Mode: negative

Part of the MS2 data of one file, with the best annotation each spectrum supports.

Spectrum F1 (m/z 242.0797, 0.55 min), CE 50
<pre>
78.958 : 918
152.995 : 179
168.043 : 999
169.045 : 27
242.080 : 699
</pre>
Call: Composition C7H17NO6P-; not identified further. (p = 1.00)

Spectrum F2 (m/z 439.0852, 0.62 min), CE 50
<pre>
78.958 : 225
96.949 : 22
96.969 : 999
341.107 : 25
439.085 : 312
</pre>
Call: Composition C12H24O15P-; not identified further. (p = 0.99)

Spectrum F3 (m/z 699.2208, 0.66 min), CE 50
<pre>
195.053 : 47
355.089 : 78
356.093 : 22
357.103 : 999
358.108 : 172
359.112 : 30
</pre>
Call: Formula only (level 4): ion C23H41F2N4O16S-; adduct uncertain.

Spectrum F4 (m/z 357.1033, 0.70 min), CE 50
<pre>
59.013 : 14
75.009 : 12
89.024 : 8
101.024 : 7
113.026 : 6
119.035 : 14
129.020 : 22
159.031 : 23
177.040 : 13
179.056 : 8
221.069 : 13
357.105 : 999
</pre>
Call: C12H22O12, seen as [M-H]-. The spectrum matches Lactobionic acid, O=C(O)C(O)C(O)C(OC1OC(CO)C(O)C(O)C1O)C(O)CO (MSI level 2). Stereochemistry is not determined. Class: Lipids and lipid-like molecules / Fatty Acyls. May be an in-source fragment of F3.

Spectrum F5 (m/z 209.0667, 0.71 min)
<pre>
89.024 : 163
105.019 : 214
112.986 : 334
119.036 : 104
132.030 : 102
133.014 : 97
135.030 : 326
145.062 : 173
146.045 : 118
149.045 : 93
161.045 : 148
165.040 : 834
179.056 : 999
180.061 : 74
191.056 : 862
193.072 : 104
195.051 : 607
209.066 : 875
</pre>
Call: Composition C7H13O7-; not identified further. (p = 0.96)

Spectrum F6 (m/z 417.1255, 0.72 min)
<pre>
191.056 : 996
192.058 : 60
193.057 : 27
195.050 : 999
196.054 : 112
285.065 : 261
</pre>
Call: Ion C22H20F3N2OS-; neutral C22H21F3N2OS, RDBE 12; structure open.

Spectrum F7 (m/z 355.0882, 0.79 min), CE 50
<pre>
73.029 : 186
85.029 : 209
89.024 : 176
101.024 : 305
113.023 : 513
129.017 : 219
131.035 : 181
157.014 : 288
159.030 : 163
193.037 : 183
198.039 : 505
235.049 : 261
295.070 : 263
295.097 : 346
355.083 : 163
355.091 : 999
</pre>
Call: Composition C12H19O12-; not identified further. (p = 0.97)

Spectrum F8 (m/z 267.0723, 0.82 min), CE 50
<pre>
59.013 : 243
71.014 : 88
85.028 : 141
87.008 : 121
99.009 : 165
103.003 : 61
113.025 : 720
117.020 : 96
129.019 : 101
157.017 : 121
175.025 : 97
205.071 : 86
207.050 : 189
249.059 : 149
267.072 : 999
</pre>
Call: Composition C9H15O9-; not identified further. (p = 1.00)

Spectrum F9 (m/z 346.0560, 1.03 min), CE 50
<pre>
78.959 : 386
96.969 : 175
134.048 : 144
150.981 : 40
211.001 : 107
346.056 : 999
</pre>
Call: Composition C10H13N5O7P-; not identified further. Class: Purine nucleotides. (p = 1.00)

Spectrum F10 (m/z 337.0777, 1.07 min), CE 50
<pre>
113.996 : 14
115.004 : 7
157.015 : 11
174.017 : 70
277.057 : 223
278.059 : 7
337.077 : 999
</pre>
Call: Composition C12H17O11-; not identified further. (p = 1.00)

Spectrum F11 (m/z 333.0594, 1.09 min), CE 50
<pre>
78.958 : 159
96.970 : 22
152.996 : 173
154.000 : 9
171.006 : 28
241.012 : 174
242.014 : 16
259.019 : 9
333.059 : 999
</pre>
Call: Ion C9H18O11P-, likely [M-H]- of C9H19O11P; structure open. Class: Glycerophospholipids. (p = 1.00).
Structure candidates for C9H19O11P [M-H]-, most likely first: 0.49 Glycerylphosphoinositol, O=P(O)(OCC(O)CO)OC1C(O)C(O)C(O)C(O)C1O; 0.07 O=P(O)(OCC(O)CO)OC1OC(CO)C(O)C(O)C1O; 0.03 O=P(O)(OC(CO)CO)OC1C(O)C(O)C(O)C(O)C1O (in silico); 0.41 none of these

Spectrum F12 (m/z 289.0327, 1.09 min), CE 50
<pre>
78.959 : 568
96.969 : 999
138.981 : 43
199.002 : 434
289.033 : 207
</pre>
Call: Ion C7H14O10P-, likely [M-H]- of C7H15O10P; structure open. Class: Organooxygen compounds. (p = 0.98).
Structure candidates for C7H15O10P [M-H]-, most likely first: 0.11 O=CC(O)C(O)C(O)C(O)C(O)COP(=O)(O)O; 0.06 O=P(O)(O)OCC1OC(O)(CO)C(O)C(O)C1O; 0.83 none of these

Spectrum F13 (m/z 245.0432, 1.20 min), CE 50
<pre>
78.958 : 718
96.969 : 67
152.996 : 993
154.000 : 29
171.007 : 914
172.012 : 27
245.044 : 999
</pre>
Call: Composition C6H14O8P-; not identified further. (p = 1.00)

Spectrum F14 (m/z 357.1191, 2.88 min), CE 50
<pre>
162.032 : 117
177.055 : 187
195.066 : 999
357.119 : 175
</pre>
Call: Ion C16H21O9-, likely [M-H]- of C16H22O9; structure open. (p = 0.93).
Structure candidates for C16H22O9 [M-H]-, most likely first: 0.14 COc1ccc(CCC(=O)O)c(OC2OC(CO)C(O)C(O)C2O)c1; 0.06 COc1c(CCC(=O)O)cccc1OC1OC(CO)C(O)C(O)C1O; 0.80 none of these

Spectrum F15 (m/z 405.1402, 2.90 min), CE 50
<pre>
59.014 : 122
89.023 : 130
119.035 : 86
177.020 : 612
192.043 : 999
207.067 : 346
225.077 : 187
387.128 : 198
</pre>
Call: Ion C17H25O11-, likely [M-H]- of C17H26O11; structure open. (p = 0.74).
Structure candidates for C17H26O11 [M-H]-, most likely first: 0.13 COc1cc(C(O)C(O)COC2OC(CO)C(O)C(O)C2O)cc(OC)c1O; 0.03 COc1cc(C(O)C(CO)OC2OC(CO)C(O)C(O)C2O)cc(OC)c1O; 0.84 none of these

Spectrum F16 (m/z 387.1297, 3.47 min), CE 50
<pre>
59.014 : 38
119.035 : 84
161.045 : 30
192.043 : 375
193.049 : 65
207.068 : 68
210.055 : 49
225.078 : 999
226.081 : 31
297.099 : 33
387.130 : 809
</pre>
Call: Ion C17H23O10-, likely [M-H]- of C17H24O10; structure open. (p = 0.95)

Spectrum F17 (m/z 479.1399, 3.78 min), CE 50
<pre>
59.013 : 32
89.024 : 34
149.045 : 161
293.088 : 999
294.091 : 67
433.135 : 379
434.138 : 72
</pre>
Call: Composition C19H27O14-; not identified further. Class: Organooxygen compounds. (p = 1.00)

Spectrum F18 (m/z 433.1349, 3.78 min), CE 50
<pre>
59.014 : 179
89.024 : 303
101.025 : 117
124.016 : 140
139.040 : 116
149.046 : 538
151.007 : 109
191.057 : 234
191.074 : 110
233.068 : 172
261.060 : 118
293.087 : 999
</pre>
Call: Composition C18H25O12-; not identified further. (p = 0.98)

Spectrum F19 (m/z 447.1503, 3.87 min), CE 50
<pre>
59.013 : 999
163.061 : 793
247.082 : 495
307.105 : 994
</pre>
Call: Composition C19H27O12-; not identified further. (p = 0.98)

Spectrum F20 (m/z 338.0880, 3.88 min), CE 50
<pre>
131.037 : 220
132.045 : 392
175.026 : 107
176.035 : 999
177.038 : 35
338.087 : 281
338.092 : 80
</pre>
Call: Composition C15H16NO8-; not identified further. (p = 1.00)
